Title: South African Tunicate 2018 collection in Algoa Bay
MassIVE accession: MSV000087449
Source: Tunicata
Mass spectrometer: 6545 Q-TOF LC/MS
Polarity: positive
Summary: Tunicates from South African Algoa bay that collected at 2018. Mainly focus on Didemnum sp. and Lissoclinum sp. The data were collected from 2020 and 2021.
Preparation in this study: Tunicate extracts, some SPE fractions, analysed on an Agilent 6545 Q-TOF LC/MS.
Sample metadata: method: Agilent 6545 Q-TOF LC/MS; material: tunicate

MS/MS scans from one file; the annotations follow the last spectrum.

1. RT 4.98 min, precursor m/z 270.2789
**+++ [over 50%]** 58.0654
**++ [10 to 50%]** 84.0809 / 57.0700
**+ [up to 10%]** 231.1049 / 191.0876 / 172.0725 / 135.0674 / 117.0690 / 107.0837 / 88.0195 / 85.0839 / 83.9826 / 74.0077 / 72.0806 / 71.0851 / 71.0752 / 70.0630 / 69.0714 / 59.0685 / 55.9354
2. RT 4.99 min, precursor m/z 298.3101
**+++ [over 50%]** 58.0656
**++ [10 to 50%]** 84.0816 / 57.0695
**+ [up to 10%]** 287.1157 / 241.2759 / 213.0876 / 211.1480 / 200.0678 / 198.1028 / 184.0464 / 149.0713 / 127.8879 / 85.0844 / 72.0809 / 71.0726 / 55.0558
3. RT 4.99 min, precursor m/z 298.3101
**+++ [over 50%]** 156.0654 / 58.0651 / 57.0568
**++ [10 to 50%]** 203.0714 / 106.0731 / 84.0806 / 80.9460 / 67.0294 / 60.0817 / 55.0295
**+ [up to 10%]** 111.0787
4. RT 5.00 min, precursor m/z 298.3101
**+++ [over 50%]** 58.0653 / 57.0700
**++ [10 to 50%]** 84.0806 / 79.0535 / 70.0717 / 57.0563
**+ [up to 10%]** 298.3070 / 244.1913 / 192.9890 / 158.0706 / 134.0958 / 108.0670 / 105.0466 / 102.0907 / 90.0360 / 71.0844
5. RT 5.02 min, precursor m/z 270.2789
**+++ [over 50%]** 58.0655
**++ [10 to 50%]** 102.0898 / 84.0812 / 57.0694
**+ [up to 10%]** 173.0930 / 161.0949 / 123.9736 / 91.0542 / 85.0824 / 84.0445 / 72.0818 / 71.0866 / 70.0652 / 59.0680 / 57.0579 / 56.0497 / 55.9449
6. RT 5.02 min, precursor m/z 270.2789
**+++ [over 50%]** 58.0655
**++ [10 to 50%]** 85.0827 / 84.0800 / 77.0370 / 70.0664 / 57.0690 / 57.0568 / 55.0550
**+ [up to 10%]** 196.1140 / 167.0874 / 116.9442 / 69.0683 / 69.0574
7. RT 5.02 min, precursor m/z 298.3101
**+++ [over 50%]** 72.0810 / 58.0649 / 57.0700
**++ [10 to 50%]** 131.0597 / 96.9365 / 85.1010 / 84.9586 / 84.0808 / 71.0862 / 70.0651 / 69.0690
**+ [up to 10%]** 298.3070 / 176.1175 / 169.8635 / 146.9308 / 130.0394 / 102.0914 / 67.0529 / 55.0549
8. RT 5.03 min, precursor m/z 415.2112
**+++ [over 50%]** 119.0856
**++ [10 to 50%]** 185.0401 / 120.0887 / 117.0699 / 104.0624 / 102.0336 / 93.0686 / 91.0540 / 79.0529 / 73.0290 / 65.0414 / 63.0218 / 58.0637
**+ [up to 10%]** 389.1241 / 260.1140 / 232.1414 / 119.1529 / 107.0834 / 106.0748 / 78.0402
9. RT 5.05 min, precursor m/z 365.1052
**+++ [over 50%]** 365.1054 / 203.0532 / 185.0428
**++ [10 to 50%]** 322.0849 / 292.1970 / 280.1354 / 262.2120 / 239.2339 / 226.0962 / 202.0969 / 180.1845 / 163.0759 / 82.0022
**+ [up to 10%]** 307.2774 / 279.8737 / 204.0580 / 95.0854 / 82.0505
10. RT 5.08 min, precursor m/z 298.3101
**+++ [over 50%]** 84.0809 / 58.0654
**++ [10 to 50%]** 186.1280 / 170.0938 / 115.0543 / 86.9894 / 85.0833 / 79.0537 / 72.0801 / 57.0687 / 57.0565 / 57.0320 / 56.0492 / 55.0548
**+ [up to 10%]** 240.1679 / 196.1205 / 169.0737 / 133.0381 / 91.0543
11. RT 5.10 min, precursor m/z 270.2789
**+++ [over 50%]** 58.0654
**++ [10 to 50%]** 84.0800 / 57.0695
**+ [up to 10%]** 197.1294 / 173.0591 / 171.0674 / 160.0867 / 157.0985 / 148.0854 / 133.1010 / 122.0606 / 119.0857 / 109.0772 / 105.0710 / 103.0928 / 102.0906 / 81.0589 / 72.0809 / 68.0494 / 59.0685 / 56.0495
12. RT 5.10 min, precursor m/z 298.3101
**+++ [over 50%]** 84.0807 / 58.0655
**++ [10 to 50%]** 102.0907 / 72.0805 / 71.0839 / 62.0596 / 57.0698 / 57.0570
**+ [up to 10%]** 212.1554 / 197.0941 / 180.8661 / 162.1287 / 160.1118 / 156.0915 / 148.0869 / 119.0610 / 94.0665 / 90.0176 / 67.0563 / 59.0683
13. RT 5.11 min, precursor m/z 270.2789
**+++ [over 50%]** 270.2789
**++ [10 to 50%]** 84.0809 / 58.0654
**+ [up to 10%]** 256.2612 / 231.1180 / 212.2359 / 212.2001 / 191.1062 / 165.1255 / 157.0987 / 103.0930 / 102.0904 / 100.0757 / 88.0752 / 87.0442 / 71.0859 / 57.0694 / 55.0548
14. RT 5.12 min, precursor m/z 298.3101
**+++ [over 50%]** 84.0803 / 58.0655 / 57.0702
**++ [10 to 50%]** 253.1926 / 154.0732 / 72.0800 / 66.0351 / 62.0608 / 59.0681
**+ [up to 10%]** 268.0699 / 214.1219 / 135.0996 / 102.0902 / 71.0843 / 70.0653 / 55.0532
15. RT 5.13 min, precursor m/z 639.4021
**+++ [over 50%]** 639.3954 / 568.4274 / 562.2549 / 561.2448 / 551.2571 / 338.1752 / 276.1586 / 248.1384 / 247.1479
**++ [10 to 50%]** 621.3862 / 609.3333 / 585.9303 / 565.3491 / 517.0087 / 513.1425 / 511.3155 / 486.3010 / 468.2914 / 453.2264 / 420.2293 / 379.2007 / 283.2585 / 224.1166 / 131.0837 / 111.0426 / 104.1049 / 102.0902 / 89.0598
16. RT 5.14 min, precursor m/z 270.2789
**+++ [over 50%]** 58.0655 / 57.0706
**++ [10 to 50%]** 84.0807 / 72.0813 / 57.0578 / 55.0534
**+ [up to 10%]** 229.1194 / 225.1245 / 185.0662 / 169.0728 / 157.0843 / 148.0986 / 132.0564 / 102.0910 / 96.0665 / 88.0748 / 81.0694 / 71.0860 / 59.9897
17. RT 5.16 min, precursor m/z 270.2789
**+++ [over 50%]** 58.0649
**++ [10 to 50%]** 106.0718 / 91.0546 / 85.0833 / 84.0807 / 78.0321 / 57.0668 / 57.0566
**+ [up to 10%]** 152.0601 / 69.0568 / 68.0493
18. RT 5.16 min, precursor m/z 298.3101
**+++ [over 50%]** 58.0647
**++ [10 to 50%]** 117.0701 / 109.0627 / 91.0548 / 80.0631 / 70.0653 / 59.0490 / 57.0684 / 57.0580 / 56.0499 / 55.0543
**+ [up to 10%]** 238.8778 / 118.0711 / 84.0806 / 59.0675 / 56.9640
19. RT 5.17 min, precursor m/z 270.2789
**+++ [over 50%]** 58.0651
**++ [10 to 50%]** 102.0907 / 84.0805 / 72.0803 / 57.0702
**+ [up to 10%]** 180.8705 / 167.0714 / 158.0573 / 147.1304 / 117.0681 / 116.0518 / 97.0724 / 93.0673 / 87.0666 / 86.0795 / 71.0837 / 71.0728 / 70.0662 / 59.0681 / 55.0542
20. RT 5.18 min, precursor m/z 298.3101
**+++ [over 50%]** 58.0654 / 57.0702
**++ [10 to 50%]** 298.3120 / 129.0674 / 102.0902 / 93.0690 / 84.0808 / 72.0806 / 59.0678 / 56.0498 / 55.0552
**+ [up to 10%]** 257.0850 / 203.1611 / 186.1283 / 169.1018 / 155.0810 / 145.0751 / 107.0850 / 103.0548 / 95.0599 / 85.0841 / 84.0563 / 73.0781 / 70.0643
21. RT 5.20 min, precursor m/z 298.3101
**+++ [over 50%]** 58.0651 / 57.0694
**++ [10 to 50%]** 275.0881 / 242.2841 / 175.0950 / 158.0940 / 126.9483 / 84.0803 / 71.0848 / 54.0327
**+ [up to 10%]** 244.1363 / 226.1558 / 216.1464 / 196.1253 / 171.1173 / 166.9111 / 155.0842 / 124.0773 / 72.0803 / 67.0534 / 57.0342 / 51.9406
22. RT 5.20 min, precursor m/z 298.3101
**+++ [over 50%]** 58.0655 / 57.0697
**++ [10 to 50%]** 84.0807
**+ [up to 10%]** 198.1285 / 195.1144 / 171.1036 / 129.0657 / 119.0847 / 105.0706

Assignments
1 (270.2789): The ion is C17H36NO+.
Peak assignments: 84.0809 C5H10N+ | 72.0806 C4H10N+ | 71.0851 C5H11+ | 58.0654 C3H8N+ | 57.0700 C4H9+
2 (298.3101): The ion is C19H40NO+.
Peak assignments: 84.0816 C5H10N+ | 58.0656 C3H8N+ | 57.0695 C4H9+
Ranked candidates for C19H40NO [M]+: 13% dimethyl-(oxiran-2-ylmethyl)-tetradecylazanium, CCCCCCCCCCCCCC[N+](C)(C)CC1CO1 | 87% something else
3 (298.3101): The ion is C19H40NO+.
Peak assignments: 84.0806 C5H10N+ | 60.0817 C3H10N+ | 58.0651 C3H8N+
4 (298.3101): The ion is C19H40NO+.
Peak assignments: 298.3070 precursor | 102.0907 C5H12NO+ | 84.0806 C5H10N+ | 79.0535 C6H7+ | 58.0653 C3H8N+ | 57.0700 C4H9+
Ranked candidates for C19H40NO [M]+: 13% dimethyl-(oxiran-2-ylmethyl)-tetradecylazanium, CCCCCCCCCCCCCC[N+](C)(C)CC1CO1 | 87% something else
5 (270.2789): The ion is C17H36NO+.
Peak assignments: 84.0812 C5H10N+ | 70.0652 C4H8N+ | 58.0655 C3H8N+ | 57.0694 C4H9+ | 56.0497 C3H6N+
6 (270.2789): The ion is C17H36NO+.
Peak assignments: 84.0800 C5H10N+ | 58.0655 C3H8N+ | 57.0690 C4H9+ | 55.0550 C4H7+
7 (298.3101): The ion is C19H40NO+.
Peak assignments: 298.3070 precursor | 102.0914 C5H12NO+ | 85.1010 C6H13+ | 84.0808 C5H10N+ | 72.0810 C4H10N+ | 71.0862 C5H11+ | 70.0651 C4H8N+ | 69.0690 C5H9+ | 58.0649 C3H8N+ | 57.0700 C4H9+ | 55.0549 C4H7+
Ranked candidates for C19H40NO [M]+: 13% dimethyl-(oxiran-2-ylmethyl)-tetradecylazanium, CCCCCCCCCCCCCC[N+](C)(C)CC1CO1 | 87% something else
8 (415.2112): The ion is C24H31O6+.
Peak assignments: 119.0856 C9H11+ | 117.0699 C9H9+ | 104.0624 C8H8+• | 91.0540 C7H7+ | 73.0290 C3H5O2+
Ranked candidates: 13% Schizandrin, COc1cc2c(c(OC)c1OC)-c1c(cc(OC)c(OC)c1OC)CC(C)(O)C(C)C2 as [M+H-H2O]+ | 7% CCc1ccc(C2OC3COC(c4ccc(CC)cc4)OC3C(C(O)CO)O2)cc1 as [M+H]+ | 80% something else
9 (365.1052): The ion is C12H22NaO11+.
Peak assignments: 365.1054 precursor | 203.0532 C6H12NaO6+ | 185.0428 C6H10NaO5+ | 163.0759 C10H11O2+ | 95.0854 C7H11+
10 (298.3101): The ion is C19H40NO+.
Peak assignments: 84.0809 C5H10N+ | 79.0537 C6H7+ | 72.0801 C4H10N+ | 58.0654 C3H8N+ | 56.0492 C3H6N+ | 55.0548 C4H7+
Ranked candidates for C19H40NO [M]+: 13% dimethyl-(oxiran-2-ylmethyl)-tetradecylazanium, CCCCCCCCCCCCCC[N+](C)(C)CC1CO1 | 87% something else
11 (270.2789): The ion is C17H36NO+.
Peak assignments: 102.0906 C5H12NO+ | 84.0800 C5H10N+ | 72.0809 C4H10N+ | 68.0494 C4H6N+ | 58.0654 C3H8N+ | 57.0695 C4H9+ | 56.0495 C3H6N+
12 (298.3101): The ion is C19H40NO+.
Peak assignments: 102.0907 C5H12NO+ | 84.0807 C5H10N+ | 72.0805 C4H10N+ | 62.0596 C2H8NO+ | 58.0655 C3H8N+ | 57.0698 C4H9+
Ranked candidates for C19H40NO [M]+: 13% dimethyl-(oxiran-2-ylmethyl)-tetradecylazanium, CCCCCCCCCCCCCC[N+](C)(C)CC1CO1 | 87% something else
13 (270.2789): The ion is C17H36NO+.
Peak assignments: 270.2789 precursor | 102.0904 C5H12NO+ | 100.0757 C5H10NO+ | 88.0752 C4H10NO+ | 84.0809 C5H10N+ | 71.0859 C5H11+ | 58.0654 C3H8N+ | 57.0694 C4H9+ | 55.0548 C4H7+
14 (298.3101): The ion is C19H40NO+.
Peak assignments: 84.0803 C5H10N+ | 72.0800 C4H10N+ | 70.0653 C4H8N+ | 62.0608 C2H8NO+ | 58.0655 C3H8N+ | 57.0702 C4H9+
Ranked candidates for C19H40NO [M]+: 13% dimethyl-(oxiran-2-ylmethyl)-tetradecylazanium, CCCCCCCCCCCCCC[N+](C)(C)CC1CO1 | 87% something else
15 (639.4021): No confident match or formula.
16 (270.2789): The ion is C17H36NO+.
Peak assignments: 102.0910 C5H12NO+ | 84.0807 C5H10N+ | 72.0813 C4H10N+ | 71.0860 C5H11+ | 58.0655 C3H8N+ | 57.0706 C4H9+ | 55.0534 C4H7+
17 (270.2789): The ion is C17H36NO+.
Peak assignments: 84.0807 C5H10N+ | 68.0493 C4H6N+ | 58.0649 C3H8N+
18 (298.3101): C19H40NO+; most likely C19H39NO as [M+H]+. No structure assigned.
Peak assignments: 84.0806 C5H10N+ | 70.0653 C4H8N+ | 59.0490 C3H7O+ | 58.0647 C3H8N+ | 56.0499 C3H6N+ | 55.0543 C4H7+
Ranked candidates for C19H39NO [M+H]+: 15% Tridemorph, CCCCCCCCCCCCCN1CC(C)OC(C)C1 | 85% something else
19 (270.2789): The ion is C17H36NO+.
Peak assignments: 102.0907 C5H12NO+ | 84.0805 C5H10N+ | 72.0803 C4H10N+ | 58.0651 C3H8N+ | 57.0702 C4H9+ | 55.0542 C4H7+
20 (298.3101): The ion is C19H40NO+.
Peak assignments: 298.3120 precursor | 107.0850 C8H11+ | 93.0690 C7H9+ | 84.0808 C5H10N+ | 72.0806 C4H10N+ | 70.0643 C4H8N+ | 58.0654 C3H8N+ | 57.0702 C4H9+ | 56.0498 C3H6N+
Ranked candidates for C19H40NO [M]+: 13% dimethyl-(oxiran-2-ylmethyl)-tetradecylazanium, CCCCCCCCCCCCCC[N+](C)(C)CC1CO1 | 87% something else
21 (298.3101): The ion is C19H40NO+.
Peak assignments: 242.2841 C16H36N+ loss of C3H4O | 84.0803 C5H10N+ | 72.0803 C4H10N+ | 71.0848 C5H11+ | 67.0534 C5H7+ | 58.0651 C3H8N+ | 57.0694 C4H9+ | 57.0342 C3H5O+
Ranked candidates for C19H40NO [M]+: 13% dimethyl-(oxiran-2-ylmethyl)-tetradecylazanium, CCCCCCCCCCCCCC[N+](C)(C)CC1CO1 | 87% something else
22 (298.3101): The ion is C19H40NO+.
Peak assignments: 84.0807 C5H10N+ | 58.0655 C3H8N+ | 57.0697 C4H9+
Ranked candidates for C19H40NO [M]+: 13% dimethyl-(oxiran-2-ylmethyl)-tetradecylazanium, CCCCCCCCCCCCCC[N+](C)(C)CC1CO1 | 87% something else
